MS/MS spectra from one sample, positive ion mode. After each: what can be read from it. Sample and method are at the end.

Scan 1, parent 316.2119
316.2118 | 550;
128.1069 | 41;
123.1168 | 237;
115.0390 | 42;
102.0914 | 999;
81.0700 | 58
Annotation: C16H30NO5+; most likely C16H29NO5 as [M+H]+. No structure assigned. Likely class: Fatty Acyls. RT = 1.7 min.
Fragment ions: 316.2118: C16H30NO5+ (precursor) | 128.1069: C7H14NO+ loss of C9H16O4 | 123.1168: C9H15+ loss of C7H15NO5 | 115.0390: C5H7O3+ | 102.0914: C5H12NO+ | 81.0700: C6H9+
Ranked candidates for C16H29NO5 [M+H]+: COC(=O)CCC(=O)OCCN1C(C)(C)CC(O)CC1(C)C (0.11) | CC1(C)CC(OC(=O)CCCC(=O)O)CC(C)(C)N1CCO (in silico) (0.03) | COC(=O)CCC(=O)OC1CC(C)(C)N(CCO)C(C)(C)C1 (in silico) (0.03) | something else (0.83)

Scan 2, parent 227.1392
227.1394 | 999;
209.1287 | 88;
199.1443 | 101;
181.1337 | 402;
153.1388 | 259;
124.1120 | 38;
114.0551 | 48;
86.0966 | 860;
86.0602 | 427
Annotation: Ion formula C11H19N2O3+; adduct and structure open. Likely class: Carboxylic acids and derivatives. RT = 1.7 min.
Fragment ions: 227.1394: C11H19N2O3+ (precursor) | 209.1287: C11H17N2O2+ loss of H2O | 199.1443: C10H19N2O2+ loss of CO | 181.1337: C10H17N2O+ loss of CH2O2 | 153.1388: C9H17N2+ loss of C2H2O3 | 124.1120: C8H14N+ loss of C3H5NO3 | 114.0551: C5H8NO2+ loss of C6H11NO | 86.0966: C5H12N+ loss of C6H7NO3 | 86.0602: C4H8NO+ loss of C7H11NO2

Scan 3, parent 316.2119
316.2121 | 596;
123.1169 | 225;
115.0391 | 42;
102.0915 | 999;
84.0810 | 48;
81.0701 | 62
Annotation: C16H30NO5+; most likely C16H29NO5 as [M+H]+. No structure assigned. Likely class: Fatty Acyls. RT = 1.8 min.
Fragment ions: 316.2121: C16H30NO5+ (precursor) | 123.1169: C9H15+ loss of C7H15NO5 | 115.0391: C5H7O3+ | 102.0915: C5H12NO+ | 84.0810: C5H10N+ | 81.0701: C6H9+
Ranked candidates for C16H29NO5 [M+H]+: COC(=O)CCC(=O)OCCN1C(C)(C)CC(O)CC1(C)C (0.11) | CC1(C)CC(OC(=O)CCCC(=O)O)CC(C)(C)N1CCO (in silico) (0.03) | COC(=O)CCC(=O)OC1CC(C)(C)N(CCO)C(C)(C)C1 (in silico) (0.03) | something else (0.83)

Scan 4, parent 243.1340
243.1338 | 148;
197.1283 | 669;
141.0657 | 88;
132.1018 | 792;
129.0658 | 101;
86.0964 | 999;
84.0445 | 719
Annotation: Ion formula C11H19N2O4+; adduct and structure open. Likely class: Carboxylic acids and derivatives. RT = 1.8 min.
Fragment ions: 243.1338: C11H19N2O4+ (precursor) | 197.1283: C10H17N2O2+ loss of CH2O2 | 141.0657: C6H9N2O2+ loss of C5H10O2 | 132.1018: C6H14NO2+ loss of C5H5NO2 | 129.0658: C5H9N2O2+ loss of C6H10O2 | 86.0964: C5H12N+ loss of C6H7NO4 | 84.0445: C4H6NO+ loss of C7H13NO3

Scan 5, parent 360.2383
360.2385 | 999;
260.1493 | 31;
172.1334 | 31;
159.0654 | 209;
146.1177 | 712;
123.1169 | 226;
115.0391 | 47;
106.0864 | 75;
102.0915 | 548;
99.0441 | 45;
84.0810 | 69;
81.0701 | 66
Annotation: C18H34NO6+; most likely C18H33NO6 as [M+H]+. No structure assigned. RT = 1.9 min.
Fragment ions: 360.2385: C18H34NO6+ (precursor) | 260.1493: C12H22NO5+ loss of C6H12O | 172.1334: C9H18NO2+ loss of C9H16O4 | 159.0654: C7H11O4+ | 146.1177: C7H16NO2+ | 123.1169: C9H15+ | 115.0391: C5H7O3+ | 106.0864: C4H12NO2+ | 102.0915: C5H12NO+ | 99.0441: C5H7O2+ | 84.0810: C5H10N+ | 81.0701: C6H9+
Ranked candidates for C18H33NO6 [M+H]+: COC(=O)CCC(=O)OC1CC(C)(C)N(OCC(C)(C)O)C(C)(C)C1 (0.04) | CC(C)(O)CON1C(C)(C)CC(OC(=O)CCCC(=O)O)CC1(C)C (0.03) | CC1(C)CC(O)CC(C)(C)N1CCOCCOC(=O)CCCC(=O)O (in silico) (0.03) | something else (0.90)

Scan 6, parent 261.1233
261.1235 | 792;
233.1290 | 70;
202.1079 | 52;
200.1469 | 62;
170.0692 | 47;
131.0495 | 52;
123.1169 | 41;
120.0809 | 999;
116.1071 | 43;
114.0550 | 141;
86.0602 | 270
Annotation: Level 3: C14H16N2O3 | [M+H]+ | cyclo(Phe-4-Hyp) or isomer | O=C1NC(Cc2ccccc2)C(=O)N2CC(O)CC12. Belongs to Organic acids and derivatives > Carboxylic acids and derivatives. RT = 1.9 min.
Fragment ions: 261.1235: C14H17N2O3+ (precursor) | 233.1290: C13H17N2O2+ loss of CO | 131.0495: C9H7O+ loss of C5H10N2O2 | 120.0809: C8H10N+ loss of C6H7NO3 | 114.0550: C5H8NO2+ loss of C9H9NO

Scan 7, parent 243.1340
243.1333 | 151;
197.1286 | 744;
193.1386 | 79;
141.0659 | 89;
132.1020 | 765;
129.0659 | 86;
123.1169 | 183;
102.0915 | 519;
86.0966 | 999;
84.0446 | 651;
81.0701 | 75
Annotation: Ion formula C11H19N2O4+; adduct and structure open. Likely class: Carboxylic acids and derivatives. RT = 1.9 min.
Fragment ions: 243.1333: C11H19N2O4+ (precursor) | 197.1286: C10H17N2O2+ loss of CH2O2 | 141.0659: C6H9N2O2+ loss of C5H10O2 | 132.1020: C6H14NO2+ loss of C5H5NO2 | 129.0659: C5H9N2O2+ loss of C6H10O2 | 123.1169: C9H15+ loss of C2H4N2O4 | 102.0915: C5H12NO+ loss of C6H7NO3 | 86.0966: C5H12N+ loss of C6H7NO4 | 84.0446: C4H6NO+ loss of C7H13NO3 | 81.0701: C6H9+ loss of C5H10N2O4

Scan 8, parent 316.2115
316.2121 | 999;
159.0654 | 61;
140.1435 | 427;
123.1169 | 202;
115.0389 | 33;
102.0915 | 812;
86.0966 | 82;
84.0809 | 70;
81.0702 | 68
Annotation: C16H30NO5+; most likely C16H29NO5 as [M+H]+. No structure assigned. RT = 1.9 min.
Fragment ions: 316.2121: C16H30NO5+ (precursor) | 159.0654: C7H11O4+ loss of C9H19NO | 140.1435: C9H18N+ loss of C7H12O5 | 123.1169: C9H15+ loss of C7H15NO5 | 115.0389: C5H7O3+ | 102.0915: C5H12NO+ | 86.0966: C5H12N+ | 84.0809: C5H10N+ | 81.0702: C6H9+
Ranked candidates for C16H29NO5 [M+H]+: COC(=O)CCC(=O)OCCN1C(C)(C)CC(O)CC1(C)C (0.50) | C=C(CC(=O)OC)OOCCN1C(C)(C)CC(O)CC1(C)C (0.06) | something else (0.44)

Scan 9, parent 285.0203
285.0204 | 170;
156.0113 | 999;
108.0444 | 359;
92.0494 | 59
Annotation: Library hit: Sulfachloropyridazine; C10H9ClN4O2S; [M+H]+; Nc1ccc(S(=O)(=O)Nc2ccc(Cl)nn2)cc1. (Benzene and substituted derivatives). RT = 2.2 min.
Fragment ions: 285.0204: C10H10ClN4O2S+ (precursor) | 156.0113: C6H6NO2S+ (*S(=O)(=O)c1ccc(N)cc1) | 108.0444: C6H6NO+ loss of C4H4ClN3OS | 92.0494: C6H6N+ (*c1ccc(N)cc1)

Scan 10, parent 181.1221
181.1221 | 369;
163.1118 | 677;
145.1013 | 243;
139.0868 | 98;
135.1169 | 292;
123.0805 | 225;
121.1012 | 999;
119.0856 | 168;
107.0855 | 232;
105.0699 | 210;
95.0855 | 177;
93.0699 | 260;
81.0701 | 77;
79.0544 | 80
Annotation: Tentative: Dihydroactinidiolide (C11H16O2, [M+H]+), C1(=O)C=C2C(C)(C)CCCC2(C)O1, or a close isomer. Belongs to Organoheterocyclic compounds > Benzofurans. RT = 2.6 min.
Fragment ions: 181.1221: C11H17O2+ (precursor) | 163.1118: C11H15O+ loss of H2O | 145.1013: C11H13+ loss of 2 H2O | 135.1169: C10H15+ loss of CH2O2 | 123.0805: C8H11O+ loss of C3H6O | 121.1012: C9H13+ loss of C2H4O2 | 119.0856: C9H11+ loss of C2H6O2 | 107.0855: C8H11+ loss of C3H6O2 | 105.0699: C8H9+ loss of C3H8O2 | 95.0855: C7H11+ loss of C4H6O2 | 93.0699: C7H9+ loss of C4H8O2 | 81.0701: C6H9+ loss of C5H8O2 | 79.0544: C6H7+ loss of C5H10O2

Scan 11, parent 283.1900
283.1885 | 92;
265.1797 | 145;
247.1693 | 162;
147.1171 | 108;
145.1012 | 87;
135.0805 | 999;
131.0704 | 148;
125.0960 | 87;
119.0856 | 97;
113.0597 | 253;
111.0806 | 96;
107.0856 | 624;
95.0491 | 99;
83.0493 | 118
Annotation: C16H27O4+; most likely C16H26O4 as [M+H]+. No structure assigned. RT = 2.9 min.
Fragment ions: 283.1885: C16H27O4+ (precursor) | 265.1797: C16H25O3+ loss of H2O | 247.1693: C16H23O2+ loss of 2 H2O | 147.1171: C11H15+ loss of C5H12O4 | 145.1012: C11H13+ loss of C5H14O4 | 135.0805: C9H11O+ loss of C7H16O3 | 131.0704: C6H11O3+ loss of C10H16O | 125.0960: C8H13O+ loss of C8H14O3 | 119.0856: C9H11+ loss of C7H16O4 | 113.0597: C6H9O2+ loss of C10H18O2 | 111.0806: C7H11O+ loss of C9H16O3 | 107.0856: C8H11+ loss of C8H16O4 | 95.0491: C6H7O+ loss of C10H20O3 | 83.0493: C5H7O+

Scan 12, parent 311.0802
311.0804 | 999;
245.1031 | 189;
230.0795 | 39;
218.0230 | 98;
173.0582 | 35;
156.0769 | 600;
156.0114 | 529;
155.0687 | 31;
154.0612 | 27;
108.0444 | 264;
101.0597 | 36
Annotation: [M+H]+ of Sulfadimethoxine (C12H14N4O4S); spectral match. COc1cc(NS(=O)(=O)c2ccc(N)cc2)nc(OC)n1 Stereochemistry is not determined. Compound class: Benzenoids / Benzene and substituted derivatives. RT = 3.0 min.
Fragment ions: 311.0804: C12H15N4O4S+ (precursor) | 245.1031: C12H13N4O2+ loss of H2O2S | 218.0230: C6H8N3O4S+ (*S(=O)(=O)Nc1cc(OC)nc(OC)n1) | 156.0769: C6H10N3O2+ (*Nc1cc(OC)nc(OC)n1) | 156.0114: C6H6NO2S+ (*S(=O)(=O)c1ccc(N)cc1) | 154.0612: C6H8N3O2+ (*Nc1cc(OC)nc(OC)n1) | 108.0444: C6H6NO+

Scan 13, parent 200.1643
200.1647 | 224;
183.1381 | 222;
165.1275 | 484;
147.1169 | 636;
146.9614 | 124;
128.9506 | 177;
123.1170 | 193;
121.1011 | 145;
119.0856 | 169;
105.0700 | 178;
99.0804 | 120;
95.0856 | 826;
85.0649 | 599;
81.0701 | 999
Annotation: Ion formula C11H22NO2+; adduct and structure open. RT = 3.1 min.
Fragment ions: 200.1647: C11H22NO2+ (precursor) | 183.1381: C11H19O2+ loss of NH3 | 165.1275: C11H17O+ loss of H2O + NH3 | 147.1169: C11H15+ loss of 2 H2O + NH3 | 123.1170: C9H15+ loss of C2H7NO2 | 121.1011: C9H13+ loss of C2H9NO2 | 119.0856: C9H11+ loss of C2H11NO2 | 105.0700: C8H9+ loss of C3H13NO2 | 99.0804: C6H11O+ loss of C5H11NO | 95.0856: C7H11+ loss of C4H11NO2 | 85.0649: C5H9O+ loss of C6H13NO | 81.0701: C6H9+ loss of C5H13NO2

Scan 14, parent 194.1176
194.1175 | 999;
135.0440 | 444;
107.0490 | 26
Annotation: Ion formula C11H16NO2+; adduct and structure open. RT = 3.4 min.
Fragment ions: 194.1175: C11H16NO2+ (precursor) | 135.0440: C8H7O2+ loss of C3H9N | 107.0490: C7H7O+ loss of C4H9NO

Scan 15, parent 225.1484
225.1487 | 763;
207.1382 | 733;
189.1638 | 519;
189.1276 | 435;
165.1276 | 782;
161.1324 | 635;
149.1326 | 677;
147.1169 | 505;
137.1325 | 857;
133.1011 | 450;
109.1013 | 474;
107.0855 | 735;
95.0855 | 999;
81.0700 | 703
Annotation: Ion formula C13H21O3+; adduct and structure open. RT = 3.4 min.
Fragment ions: 225.1487: C13H21O3+ (precursor) | 207.1382: C13H19O2+ loss of H2O | 189.1276: C13H17O+ loss of 2 H2O | 165.1276: C11H17O+ loss of C2H4O2 | 161.1324: C12H17+ loss of CH2O2 + H2O | 149.1326: C11H17+ loss of C2H4O3 | 147.1169: C11H15+ loss of C2H6O3 | 137.1325: C10H17+ loss of C3H4O3 | 133.1011: C10H13+ loss of C3H8O3 | 109.1013: C8H13+ loss of C5H8O3 | 107.0855: C8H11+ loss of C5H10O3 | 95.0855: C7H11+ loss of C6H10O3 | 81.0700: C6H9+ loss of C7H12O3

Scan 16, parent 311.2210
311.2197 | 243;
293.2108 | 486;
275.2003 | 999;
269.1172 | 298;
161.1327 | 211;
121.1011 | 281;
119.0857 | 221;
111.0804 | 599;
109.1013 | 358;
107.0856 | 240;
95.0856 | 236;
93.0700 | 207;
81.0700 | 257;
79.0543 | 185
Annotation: Ion formula C18H31O4+; adduct and structure open. Likely class: Fatty Acyls. RT = 3.5 min.
Fragment ions: 311.2197: C18H31O4+ (precursor) | 293.2108: C18H29O3+ loss of H2O | 275.2003: C18H27O2+ loss of 2 H2O | 161.1327: C12H17+ loss of C6H14O4 | 121.1011: C9H13+ loss of C9H18O4 | 119.0857: C9H11+ loss of C9H20O4 | 111.0804: C7H11O+ | 109.1013: C8H13+ | 107.0856: C8H11+ | 95.0856: C7H11+ | 93.0700: C7H9+ | 81.0700: C6H9+ | 79.0543: C6H7+

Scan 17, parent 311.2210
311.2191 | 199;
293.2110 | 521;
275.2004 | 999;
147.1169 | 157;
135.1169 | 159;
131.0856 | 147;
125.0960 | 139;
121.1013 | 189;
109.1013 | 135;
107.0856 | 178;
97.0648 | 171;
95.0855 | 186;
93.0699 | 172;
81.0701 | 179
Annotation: Ion formula C18H31O4+; adduct and structure open. Likely class: Fatty Acyls. RT = 3.6 min.
Fragment ions: 311.2191: C18H31O4+ (precursor) | 293.2110: C18H29O3+ loss of H2O | 275.2004: C18H27O2+ loss of 2 H2O | 147.1169: C11H15+ loss of C7H16O4 | 135.1169: C10H15+ loss of C8H16O4 | 131.0856: C10H11+ loss of C8H20O4 | 125.0960: C8H13O+ loss of C10H18O3 | 121.1013: C9H13+ loss of C9H18O4 | 109.1013: C8H13+ | 107.0856: C8H11+ | 97.0648: C6H9O+ | 95.0855: C7H11+ | 93.0699: C7H9+ | 81.0701: C6H9+

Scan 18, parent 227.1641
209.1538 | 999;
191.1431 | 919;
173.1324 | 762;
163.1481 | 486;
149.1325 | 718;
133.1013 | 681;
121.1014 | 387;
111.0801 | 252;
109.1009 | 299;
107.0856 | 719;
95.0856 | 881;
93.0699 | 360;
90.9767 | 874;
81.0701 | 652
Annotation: Ion formula C13H23O3+; adduct and structure open. RT = 3.6 min.
Fragment ions: 209.1538: C13H21O2+ loss of H2O | 191.1431: C13H19O+ loss of 2 H2O | 173.1324: C13H17+ loss of 3 H2O | 163.1481: C12H19+ loss of CH2O2 + H2O | 149.1325: C11H17+ loss of C2H6O3 | 133.1013: C10H13+ loss of C3H10O3 | 121.1014: C9H13+ loss of C4H10O3 | 111.0801: C7H11O+ loss of C6H12O2 | 109.1009: C8H13+ loss of C5H10O3 | 107.0856: C8H11+ loss of C5H12O3 | 95.0856: C7H11+ loss of C6H12O3 | 93.0699: C7H9+ loss of C6H14O3 | 81.0701: C6H9+ loss of C7H14O3

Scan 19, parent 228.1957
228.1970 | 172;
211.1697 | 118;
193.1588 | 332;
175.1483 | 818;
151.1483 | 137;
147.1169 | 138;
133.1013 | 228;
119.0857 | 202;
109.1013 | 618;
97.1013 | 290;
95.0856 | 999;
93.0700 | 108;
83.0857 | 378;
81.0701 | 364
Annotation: Ion formula C13H26NO2+; adduct and structure open. Likely class: Fatty Acyls. RT = 3.8 min.
Fragment ions: 228.1970: C13H26NO2+ (precursor) | 211.1697: C13H23O2+ loss of NH3 | 193.1588: C13H21O+ loss of H2O + NH3 | 175.1483: C13H19+ loss of 2 H2O + NH3 | 151.1483: C11H19+ loss of C2H7NO2 | 147.1169: C11H15+ loss of C2H11NO2 | 133.1013: C10H13+ loss of C3H13NO2 | 119.0857: C9H11+ loss of C4H15NO2 | 109.1013: C8H13+ loss of C5H13NO2 | 97.1013: C7H13+ loss of C6H13NO2 | 95.0856: C7H11+ loss of C6H15NO2 | 93.0700: C7H9+ loss of C6H17NO2 | 83.0857: C6H11+ loss of C7H15NO2 | 81.0701: C6H9+ loss of C7H17NO2

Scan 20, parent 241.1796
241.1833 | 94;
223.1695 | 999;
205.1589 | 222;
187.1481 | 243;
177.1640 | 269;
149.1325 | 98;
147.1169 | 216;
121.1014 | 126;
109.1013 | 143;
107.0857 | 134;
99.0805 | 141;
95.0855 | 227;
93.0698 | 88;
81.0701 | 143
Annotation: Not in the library, but it fragments like FA 18:2;O offset by -56.0626 = -C4H8. (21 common, 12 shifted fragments) Ion C14H25O3+, neutral C14H24O3. Likely change: C4H8 fewer (shorter chain). The scaffold is a hypothesis. RT = 4.0 min.
Fragment ions: 223.1695: C14H23O2+ loss of H2O | 205.1589: C14H21O+ loss of 2 H2O | 187.1481: C14H19+ loss of 3 H2O | 177.1640: C13H21+ loss of CH2O2 + H2O | 149.1325: C11H17+ loss of C3H8O3 | 147.1169: C11H15+ loss of C3H10O3 | 121.1014: C9H13+ loss of C5H12O3 | 109.1013: C8H13+ loss of C6H12O3 | 107.0857: C8H11+ loss of C6H14O3 | 99.0805: C6H11O+ loss of C8H14O2 | 95.0855: C7H11+ loss of C7H14O3 | 93.0698: C7H9+ loss of C7H16O3 | 81.0701: C6H9+ loss of C8H16O3

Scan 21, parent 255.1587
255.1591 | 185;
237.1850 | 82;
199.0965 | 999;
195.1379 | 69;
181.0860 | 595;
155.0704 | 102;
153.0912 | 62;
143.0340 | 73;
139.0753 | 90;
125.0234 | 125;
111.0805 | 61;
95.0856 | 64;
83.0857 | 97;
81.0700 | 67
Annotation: Ion formula C14H23O4+; adduct and structure open. RT = 4.1 min.
Fragment ions: 255.1591: C14H23O4+ (precursor) | 199.0965: C10H15O4+ loss of C4H8 | 195.1379: C12H19O2+ loss of C2H4O2 | 181.0860: C10H13O3+ loss of C4H10O | 155.0704: C8H11O3+ loss of C6H12O | 153.0912: C9H13O2+ loss of C5H10O2 | 143.0340: C6H7O4+ loss of C8H16 | 139.0753: C8H11O2+ loss of C6H12O2 | 125.0234: C6H5O3+ loss of C8H18O | 111.0805: C7H11O+ loss of C7H12O3 | 95.0856: C7H11+ loss of C7H12O4 | 83.0857: C6H11+ loss of C8H12O4 | 81.0700: C6H9+ loss of C8H14O4

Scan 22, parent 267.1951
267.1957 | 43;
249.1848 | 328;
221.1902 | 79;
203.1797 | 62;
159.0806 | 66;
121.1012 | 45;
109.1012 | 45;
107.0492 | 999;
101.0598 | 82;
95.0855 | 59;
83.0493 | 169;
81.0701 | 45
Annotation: Ion formula C16H27O3+; adduct and structure open. RT = 4.2 min.
Fragment ions: 267.1957: C16H27O3+ (precursor) | 249.1848: C16H25O2+ loss of H2O | 221.1902: C15H25O+ loss of CH2O2 | 203.1797: C15H23+ loss of CH2O2 + H2O | 121.1012: C9H13+ loss of C7H14O3 | 109.1012: C8H13+ loss of C8H14O3 | 107.0492: C7H7O+ loss of C9H20O2 | 101.0598: C5H9O2+ loss of C11H18O | 95.0855: C7H11+ loss of C9H16O3 | 83.0493: C5H7O+ loss of C11H20O2 | 81.0701: C6H9+ loss of C10H18O3

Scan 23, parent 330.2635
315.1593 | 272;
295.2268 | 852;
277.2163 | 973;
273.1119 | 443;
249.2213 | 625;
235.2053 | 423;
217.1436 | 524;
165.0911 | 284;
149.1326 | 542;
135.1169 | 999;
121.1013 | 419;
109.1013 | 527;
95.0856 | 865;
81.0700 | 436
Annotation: C18H36NO4+; most likely C18H32O4 as [M+NH4]+. No structure assigned. RT = 4.4 min.
Fragment ions: 295.2268: C18H31O3+ loss of H2O + NH3 | 277.2163: C18H29O2+ loss of 2 H2O + NH3 | 249.2213: C17H29O+ loss of CH7NO3 | 235.2053: C16H27O+ loss of C2H9NO3 | 217.1436: C11H21O4+ loss of C7H15N | 165.0911: C10H13O2+ loss of C8H23NO2 | 149.1326: C11H17+ loss of C7H19NO4 | 135.1169: C10H15+ loss of C8H21NO4 | 121.1013: C9H13+ | 109.1013: C8H13+ | 95.0856: C7H11+ | 81.0700: C6H9+

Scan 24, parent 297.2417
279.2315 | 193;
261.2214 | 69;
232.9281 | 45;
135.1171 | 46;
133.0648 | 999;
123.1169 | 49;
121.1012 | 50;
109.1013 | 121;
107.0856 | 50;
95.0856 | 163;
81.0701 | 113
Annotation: Ion formula C18H33O3+; adduct and structure open. RT = 4.4 min.
Fragment ions: 279.2315: C18H31O2+ loss of H2O | 261.2214: C18H29O+ loss of 2 H2O | 135.1171: C10H15+ loss of C8H18O3 | 133.0648: C9H9O+ loss of C9H24O2 | 123.1169: C9H15+ loss of C9H18O3 | 121.1012: C9H13+ loss of C9H20O3 | 109.1013: C8H13+ loss of C10H20O3 | 107.0856: C8H11+ loss of C10H22O3 | 95.0856: C7H11+ | 81.0701: C6H9+

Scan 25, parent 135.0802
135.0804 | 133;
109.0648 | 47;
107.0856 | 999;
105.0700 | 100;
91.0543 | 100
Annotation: Ion formula C9H11O+; adduct and structure open. Likely class: Benzene and substituted derivatives. RT = 4.5 min.
Fragment ions: 135.0804: C9H11O+ (precursor) | 109.0648: C7H9O+ loss of C2H2 | 107.0856: C8H11+ loss of CO | 105.0700: C8H9+ loss of CH2O | 91.0543: C7H7+ loss of C2H4O

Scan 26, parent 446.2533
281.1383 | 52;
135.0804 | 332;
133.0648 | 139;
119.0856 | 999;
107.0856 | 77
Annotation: C25H36NO6+; most likely C25H32O6 as [M+NH4]+. No structure assigned. RT = 4.6 min.
Fragment ions: 281.1383: C15H21O5+ loss of C10H15NO | 135.0804: C9H11O+ | 133.0648: C9H9O+ | 119.0856: C9H11+ | 107.0856: C8H11+
Ranked candidates for C25H32O6 [M+NH4]+: Cc1ccc(C2OC(C(O)CO)C3OC(c4ccc(C)c(C)c4)OC(C)C3O2)cc1C (0.13) | Cc1ccc(C2OC3COC(c4ccc(C(C)C)cc4)OC3C(C(O)CO)O2)cc1C (0.09) | Cc1ccc(C2OCC3OC(c4ccc(C(C)C)cc4)OC(C(O)CO)C3O2)cc1C (0.05) | something else (0.73)

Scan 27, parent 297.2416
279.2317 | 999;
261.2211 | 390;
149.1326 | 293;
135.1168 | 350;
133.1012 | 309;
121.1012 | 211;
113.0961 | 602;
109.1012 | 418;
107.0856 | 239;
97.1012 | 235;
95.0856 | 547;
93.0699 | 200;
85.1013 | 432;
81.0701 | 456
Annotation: Ion formula C18H33O3+; adduct and structure open. RT = 4.6 min.
Fragment ions: 279.2317: C18H31O2+ loss of H2O | 261.2211: C18H29O+ loss of 2 H2O | 149.1326: C11H17+ loss of C7H16O3 | 135.1168: C10H15+ loss of C8H18O3 | 133.1012: C10H13+ loss of C8H20O3 | 121.1012: C9H13+ loss of C9H20O3 | 113.0961: C7H13O+ loss of C11H20O2 | 109.1012: C8H13+ loss of C10H20O3 | 107.0856: C8H11+ loss of C10H22O3 | 97.1012: C7H13+ | 95.0856: C7H11+ | 93.0699: C7H9+ | 85.1013: C6H13+ | 81.0701: C6H9+

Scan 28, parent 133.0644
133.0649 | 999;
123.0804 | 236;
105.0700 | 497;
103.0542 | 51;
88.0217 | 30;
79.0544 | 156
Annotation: Ion formula C9H9O+; adduct and structure open. Likely class: Benzene and substituted derivatives. RT = 4.6 min.
Fragment ions: 133.0649: C9H9O+ (precursor) | 105.0700: C8H9+ loss of CO | 103.0542: C8H7+ loss of CH2O | 79.0544: C6H7+ loss of C3H2O

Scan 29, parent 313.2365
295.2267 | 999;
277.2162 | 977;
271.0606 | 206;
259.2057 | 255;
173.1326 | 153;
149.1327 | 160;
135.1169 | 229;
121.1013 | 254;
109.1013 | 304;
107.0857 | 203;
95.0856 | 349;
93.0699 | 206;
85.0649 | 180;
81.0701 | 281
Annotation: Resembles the [M+H-H2O]+ spectrum of FA 18:2;O3 (m/z 311.2217); the precursor differs by +H2. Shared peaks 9, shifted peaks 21. Ion formula C18H33O4+. The link is tentative. RT = 4.6 min.
Fragment ions: 295.2267: C18H31O3+ loss of H2O | 277.2162: C18H29O2+ loss of 2 H2O | 259.2057: C18H27O+ loss of 3 H2O | 149.1327: C11H17+ loss of C7H16O4 | 135.1169: C10H15+ loss of C8H18O4 | 121.1013: C9H13+ loss of C9H20O4 | 109.1013: C8H13+ | 107.0857: C8H11+ | 95.0856: C7H11+ | 93.0699: C7H9+ | 85.0649: C5H9O+ | 81.0701: C6H9+

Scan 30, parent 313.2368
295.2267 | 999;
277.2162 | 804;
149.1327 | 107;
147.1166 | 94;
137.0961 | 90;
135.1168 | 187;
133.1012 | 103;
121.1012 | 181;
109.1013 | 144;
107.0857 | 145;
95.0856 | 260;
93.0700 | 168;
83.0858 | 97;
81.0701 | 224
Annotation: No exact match. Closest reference: FA 18:2;O3 ([M+H-H2O]+ 311.2217), shifted by +2.0157 (+H2). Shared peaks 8, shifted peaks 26. Ion formula C18H33O4+. Likely change: two more hydrogens (a reduced form). Treat the relationship as a lead only. RT = 4.8 min.
Fragment ions: 295.2267: C18H31O3+ loss of H2O | 277.2162: C18H29O2+ loss of 2 H2O | 149.1327: C11H17+ loss of C7H16O4 | 147.1166: C11H15+ loss of C7H18O4 | 137.0961: C9H13O+ loss of C9H20O3 | 135.1168: C10H15+ loss of C8H18O4 | 133.1012: C10H13+ loss of C8H20O4 | 121.1012: C9H13+ loss of C9H20O4 | 109.1013: C8H13+ | 107.0857: C8H11+ | 95.0856: C7H11+ | 93.0700: C7H9+ | 83.0858: C6H11+ | 81.0701: C6H9+

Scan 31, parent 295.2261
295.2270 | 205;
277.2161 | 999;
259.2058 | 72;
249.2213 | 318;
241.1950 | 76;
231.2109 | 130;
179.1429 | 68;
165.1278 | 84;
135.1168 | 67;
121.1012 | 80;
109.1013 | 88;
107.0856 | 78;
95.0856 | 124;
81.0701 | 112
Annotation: C18H31O3+; most likely C18H30O3 as [M+H]+. No structure assigned. RT = 4.9 min.
Fragment ions: 295.2270: C18H31O3+ (precursor) | 277.2161: C18H29O2+ loss of H2O | 259.2058: C18H27O+ loss of 2 H2O | 249.2213: C17H29O+ loss of CH2O2 | 241.1950: C18H25+ loss of 3 H2O | 231.2109: C17H27+ loss of CH2O2 + H2O | 179.1429: C12H19O+ loss of C6H12O2 | 165.1278: C11H17O+ loss of C7H14O2 | 135.1168: C10H15+ loss of C8H16O3 | 121.1012: C9H13+ loss of C9H18O3 | 109.1013: C8H13+ loss of C10H18O3 | 107.0856: C8H11+ loss of C10H20O3 | 95.0856: C7H11+ | 81.0701: C6H9+
Ranked candidates for C18H30O3 [M+H]+: 13-(3-oxocyclopenten-1-yl)tridecanoic acid, O=C(O)CCCCCCCCCCCCC1=CC(=O)CC1 (0.08) | CCCCCC1=C(CCCCCCCC(=O)O)CCC1=O (in silico) (0.04) | 8-((1R,5S)-2-oxo-5-pentylcyclopent-3-en-1-yl)octanoic acid, CCCCCC1C=CC(=O)C1CCCCCCCC(=O)O (0.04) | something else (0.84)

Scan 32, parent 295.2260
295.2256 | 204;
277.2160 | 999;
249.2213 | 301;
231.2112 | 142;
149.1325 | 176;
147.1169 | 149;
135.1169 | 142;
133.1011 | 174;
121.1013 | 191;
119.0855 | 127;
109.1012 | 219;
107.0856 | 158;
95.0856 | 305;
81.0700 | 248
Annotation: C18H31O3+; most likely C18H30O3 as [M+H]+. No structure assigned. RT = 5.0 min.
Fragment ions: 295.2256: C18H31O3+ (precursor) | 277.2160: C18H29O2+ loss of H2O | 249.2213: C17H29O+ loss of CH2O2 | 231.2112: C17H27+ loss of CH2O2 + H2O | 149.1325: C11H17+ loss of C7H14O3 | 147.1169: C11H15+ loss of C7H16O3 | 135.1169: C10H15+ loss of C8H16O3 | 133.1011: C10H13+ loss of C8H18O3 | 121.1013: C9H13+ loss of C9H18O3 | 119.0855: C9H11+ loss of C9H20O3 | 109.1012: C8H13+ loss of C10H18O3 | 107.0856: C8H11+ loss of C10H20O3 | 95.0856: C7H11+ | 81.0700: C6H9+

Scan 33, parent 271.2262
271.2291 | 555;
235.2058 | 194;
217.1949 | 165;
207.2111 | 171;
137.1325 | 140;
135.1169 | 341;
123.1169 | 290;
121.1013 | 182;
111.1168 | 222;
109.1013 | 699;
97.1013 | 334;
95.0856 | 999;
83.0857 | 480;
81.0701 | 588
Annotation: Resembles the [M+H]+ spectrum of 12-Hydroxy lauric acid (O=C(O)CCCCCCCCCCCO, m/z 217.1798); the precursor differs by +C4H6. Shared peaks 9, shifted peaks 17. Formula C16H30O3, [M+H]+. The scaffold is a hypothesis. RT = 5.1 min.
Fragment ions: 271.2291: C16H31O3+ (precursor) | 235.2058: C16H27O+ loss of 2 H2O | 217.1949: C16H25+ loss of 3 H2O | 137.1325: C10H17+ loss of C6H14O3 | 135.1169: C10H15+ loss of C6H16O3 | 123.1169: C9H15+ loss of C7H16O3 | 121.1013: C9H13+ loss of C7H18O3 | 111.1168: C8H15+ loss of C8H16O3 | 109.1013: C8H13+ loss of C8H18O3 | 97.1013: C7H13+ loss of C9H18O3 | 95.0856: C7H11+ loss of C9H20O3 | 83.0857: C6H11+ loss of C10H20O3 | 81.0701: C6H9+ loss of C10H22O3

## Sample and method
Organisms in the study include: Homo sapiens, Petrolisthes galathinus 'White Teeth'
Mass spectrometer: Q Exactive
Preparation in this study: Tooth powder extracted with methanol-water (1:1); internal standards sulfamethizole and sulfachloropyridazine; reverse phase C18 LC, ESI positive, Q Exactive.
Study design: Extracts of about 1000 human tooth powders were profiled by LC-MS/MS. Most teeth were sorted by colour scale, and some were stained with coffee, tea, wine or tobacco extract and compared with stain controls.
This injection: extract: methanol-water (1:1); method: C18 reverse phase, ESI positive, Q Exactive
Study: phase2 1000 teeth
Repository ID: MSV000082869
